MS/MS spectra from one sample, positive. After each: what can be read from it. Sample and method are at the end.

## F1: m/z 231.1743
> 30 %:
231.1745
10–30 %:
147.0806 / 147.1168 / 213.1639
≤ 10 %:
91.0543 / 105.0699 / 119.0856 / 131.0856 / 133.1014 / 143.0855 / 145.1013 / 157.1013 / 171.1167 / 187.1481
The ion is C16H23O+. Confidence 1.00. Elutes at 324 s.
Assigned peaks: m/z 231.1745 C16H23O+ (precursor); m/z 213.1639 C16H21+ loss of H2O; m/z 187.1481 C14H19+ loss of C2H4O; m/z 171.1167 C13H15+ loss of C3H8O; m/z 157.1013 C12H13+ loss of C4H10O; m/z 147.1168 C11H15+ loss of C5H8O; m/z 147.0806 C10H11O+ loss of C6H12; m/z 145.1013 C11H13+ loss of C5H10O; m/z 143.0855 C11H11+ loss of C5H12O; m/z 133.1014 C10H13+ loss of C6H10O; m/z 131.0856 C10H11+ loss of C6H12O; m/z 119.0856 C9H11+ loss of C7H12O; m/z 105.0699 C8H9+ loss of C8H14O; m/z 91.0543 C7H7+ loss of C9H16O

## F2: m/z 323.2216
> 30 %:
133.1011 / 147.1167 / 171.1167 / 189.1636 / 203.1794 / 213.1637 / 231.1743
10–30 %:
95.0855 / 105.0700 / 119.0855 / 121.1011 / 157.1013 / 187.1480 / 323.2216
The ion is C19H31O4+. Confidence 1.00. Elutes at 322 s.
Assigned peaks: m/z 323.2216 C19H31O4+ (precursor); m/z 231.1743 C16H23O+ loss of C3H8O3; m/z 213.1637 C16H21+ loss of C3H10O4; m/z 203.1794 C15H23+ loss of C4H8O4; m/z 189.1636 C14H21+ loss of C5H10O4; m/z 187.1480 C14H19+ loss of C5H12O4; m/z 171.1167 C13H15+ loss of C6H16O4; m/z 157.1013 C12H13+ loss of C7H18O4; m/z 147.1167 C11H15+ loss of C8H16O4; m/z 133.1011 C10H13+ loss of C9H18O4; m/z 121.1011 C9H13+; m/z 119.0855 C9H11+; m/z 105.0700 C8H9+; m/z 95.0855 C7H11+

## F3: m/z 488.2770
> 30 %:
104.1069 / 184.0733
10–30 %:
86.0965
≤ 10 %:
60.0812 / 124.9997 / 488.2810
lysophosphatidylcholine; LPC 16:4; C24H42NO7P; [M+H]+. Elutes at 304 s.
Assigned peaks: m/z 488.2810 C24H43NO7P+ (precursor); m/z 184.0733 C5H15NO4P+; m/z 124.9997 C2H6O4P+; m/z 104.1069 C5H14NO+; m/z 86.0965 C5H12N+; m/z 60.0812 C3H10N+

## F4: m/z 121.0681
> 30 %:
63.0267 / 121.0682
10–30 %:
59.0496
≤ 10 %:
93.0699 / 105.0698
Likely formula C5H13OS ([M]+, ion C5H13OS+). Confidence 0.94. Elutes at 305 s.
Ranked candidates for C5H13OS [M]+: 2-hydroxypropyl(dimethyl)sulfanium, CC(O)C[S+](C)C, p=15%; CCC(O)[S+](C)C (in silico), p=6%; CC(CO)[S+](C)C (in silico), p=6%; 3-hydroxypropyl(dimethyl)sulfanium, C[S+](C)CCCO, p=3%; not listed, p=70%
Assigned peaks: m/z 121.0682 C5H13OS+ (precursor); m/z 63.0267 C2H7S+ loss of C3H6O; m/z 59.0496 C3H7O+ loss of C2H6S

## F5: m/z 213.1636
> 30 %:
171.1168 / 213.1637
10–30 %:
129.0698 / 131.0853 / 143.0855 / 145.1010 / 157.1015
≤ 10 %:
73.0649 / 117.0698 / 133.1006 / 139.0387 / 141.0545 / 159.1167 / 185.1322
The ion is C16H21+. Confidence 1.00. Elutes at 320 s.
Assigned peaks: m/z 213.1637 C16H21+ (precursor); m/z 185.1322 C14H17+ loss of C2H4; m/z 171.1168 C13H15+ loss of C3H6; m/z 159.1167 C12H15+ loss of C4H6; m/z 157.1015 C12H13+ loss of C4H8; m/z 145.1010 C11H13+ loss of C5H8; m/z 143.0855 C11H11+ loss of C5H10; m/z 133.1006 C10H13+ loss of C6H8; m/z 131.0853 C10H11+ loss of C6H10; m/z 129.0698 C10H9+ loss of C6H12; m/z 117.0698 C9H9+ loss of C7H12

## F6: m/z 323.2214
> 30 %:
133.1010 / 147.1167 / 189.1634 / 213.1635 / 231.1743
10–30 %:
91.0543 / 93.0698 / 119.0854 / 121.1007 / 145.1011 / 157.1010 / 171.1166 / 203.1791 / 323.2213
The ion is C19H31O4+. Confidence 1.00. Elutes at 299 s.
Assigned peaks: m/z 323.2213 C19H31O4+ (precursor); m/z 231.1743 C16H23O+ loss of C3H8O3; m/z 213.1635 C16H21+ loss of C3H10O4; m/z 203.1791 C15H23+ loss of C4H8O4; m/z 189.1634 C14H21+ loss of C5H10O4; m/z 171.1166 C13H15+ loss of C6H16O4; m/z 157.1010 C12H13+ loss of C7H18O4; m/z 147.1167 C11H15+ loss of C8H16O4; m/z 145.1011 C11H13+ loss of C8H18O4; m/z 133.1010 C10H13+ loss of C9H18O4; m/z 121.1007 C9H13+; m/z 119.0854 C9H11+; m/z 93.0698 C7H9+; m/z 91.0543 C7H7+

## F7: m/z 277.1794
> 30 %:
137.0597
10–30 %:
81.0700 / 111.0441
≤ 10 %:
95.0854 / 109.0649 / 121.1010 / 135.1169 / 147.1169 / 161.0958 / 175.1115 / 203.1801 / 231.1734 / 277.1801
The ion is C17H25O3+. Confidence 1.00. Elutes at 303 s.
Assigned peaks: m/z 277.1801 C17H25O3+ (precursor); m/z 231.1734 C16H23O+ loss of CH2O2; m/z 203.1801 C15H23+ loss of C2H2O3; m/z 175.1115 C12H15O+ loss of C5H10O2; m/z 161.0958 C11H13O+ loss of C6H12O2; m/z 147.1169 C11H15+ loss of C6H10O3; m/z 137.0597 C8H9O2+ loss of C9H16O; m/z 135.1169 C10H15+ loss of C7H10O3; m/z 121.1010 C9H13+ loss of C8H12O3; m/z 111.0441 C6H7O2+ loss of C11H18O; m/z 109.0649 C7H9O+ loss of C10H16O2; m/z 95.0854 C7H11+ loss of C10H14O3; m/z 81.0700 C6H9+ loss of C11H16O3

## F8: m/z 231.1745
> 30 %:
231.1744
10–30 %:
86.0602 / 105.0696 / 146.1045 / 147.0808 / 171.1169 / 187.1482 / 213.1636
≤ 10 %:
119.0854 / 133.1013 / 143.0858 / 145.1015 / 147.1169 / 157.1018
The ion is C16H23O+. Confidence 1.00. Co-elutes with F6, which gives this ion as a fragment: possibly formed in the source. Elutes at 300 s.
Assigned peaks: m/z 231.1744 C16H23O+ (precursor); m/z 213.1636 C16H21+ loss of H2O; m/z 187.1482 C14H19+ loss of C2H4O; m/z 171.1169 C13H15+ loss of C3H8O; m/z 157.1018 C12H13+ loss of C4H10O; m/z 147.1169 C11H15+ loss of C5H8O; m/z 147.0808 C10H11O+ loss of C6H12; m/z 145.1015 C11H13+ loss of C5H10O; m/z 143.0858 C11H11+ loss of C5H12O; m/z 133.1013 C10H13+ loss of C6H10O; m/z 119.0854 C9H11+ loss of C7H12O; m/z 105.0696 C8H9+ loss of C8H14O

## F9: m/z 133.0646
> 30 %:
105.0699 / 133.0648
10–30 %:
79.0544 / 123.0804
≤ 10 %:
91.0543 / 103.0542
The ion is C9H9O+. Class: Benzene and substituted derivatives. Confidence 1.00. Elutes at 317 s.
Assigned peaks: m/z 133.0648 C9H9O+ (precursor); m/z 105.0699 C8H9+ loss of CO; m/z 103.0542 C8H7+ loss of CH2O; m/z 91.0543 C7H7+ loss of C2H2O; m/z 79.0544 C6H7+ loss of C3H2O

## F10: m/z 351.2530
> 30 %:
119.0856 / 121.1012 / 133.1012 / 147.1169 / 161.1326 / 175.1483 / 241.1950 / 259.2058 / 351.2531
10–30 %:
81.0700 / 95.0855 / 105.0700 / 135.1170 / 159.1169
The ion is C21H35O4+. Confidence 1.00. Elutes at 325 s.
Assigned peaks: m/z 351.2531 C21H35O4+ (precursor); m/z 259.2058 C18H27O+ loss of C3H8O3; m/z 241.1950 C18H25+ loss of C3H10O4; m/z 175.1483 C13H19+ loss of C8H16O4; m/z 161.1326 C12H17+ loss of C9H18O4; m/z 159.1169 C12H15+ loss of C9H20O4; m/z 147.1169 C11H15+; m/z 135.1170 C10H15+; m/z 133.1012 C10H13+; m/z 121.1012 C9H13+; m/z 119.0856 C9H11+; m/z 105.0700 C8H9+; m/z 95.0855 C7H11+; m/z 81.0700 C6H9+

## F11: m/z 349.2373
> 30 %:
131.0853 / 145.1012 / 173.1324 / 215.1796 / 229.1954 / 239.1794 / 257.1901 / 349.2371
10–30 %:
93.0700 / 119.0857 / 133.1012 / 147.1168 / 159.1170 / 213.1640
The ion is C21H33O4+. Confidence 1.00. Elutes at 318 s.
Assigned peaks: m/z 349.2371 C21H33O4+ (precursor); m/z 257.1901 C18H25O+ loss of C3H8O3; m/z 239.1794 C18H23+ loss of C3H10O4; m/z 229.1954 C17H25+ loss of C4H8O4; m/z 215.1796 C16H23+ loss of C5H10O4; m/z 213.1640 C16H21+ loss of C5H12O4; m/z 173.1324 C13H17+ loss of C8H16O4; m/z 159.1170 C12H15+ loss of C9H18O4; m/z 147.1168 C11H15+; m/z 145.1012 C11H13+; m/z 133.1012 C10H13+; m/z 131.0853 C10H11+; m/z 119.0857 C9H11+; m/z 93.0700 C7H9+

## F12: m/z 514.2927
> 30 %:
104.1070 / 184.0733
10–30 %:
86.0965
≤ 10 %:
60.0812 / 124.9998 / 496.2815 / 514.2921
Lipid: LPC 18:5 (C26H44NO7P, [M+H]+). Elutes at 324 s.
Assigned peaks: m/z 514.2921 C26H45NO7P+ (precursor); m/z 496.2815 C26H43NO6P+ loss of H2O; m/z 184.0733 C5H15NO4P+; m/z 124.9998 C2H6O4P+; m/z 104.1070 C5H14NO+; m/z 86.0965 C5H12N+; m/z 60.0812 C3H10N+

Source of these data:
Source given for the study: environmental samples
MS platform: Q Exactive
Method: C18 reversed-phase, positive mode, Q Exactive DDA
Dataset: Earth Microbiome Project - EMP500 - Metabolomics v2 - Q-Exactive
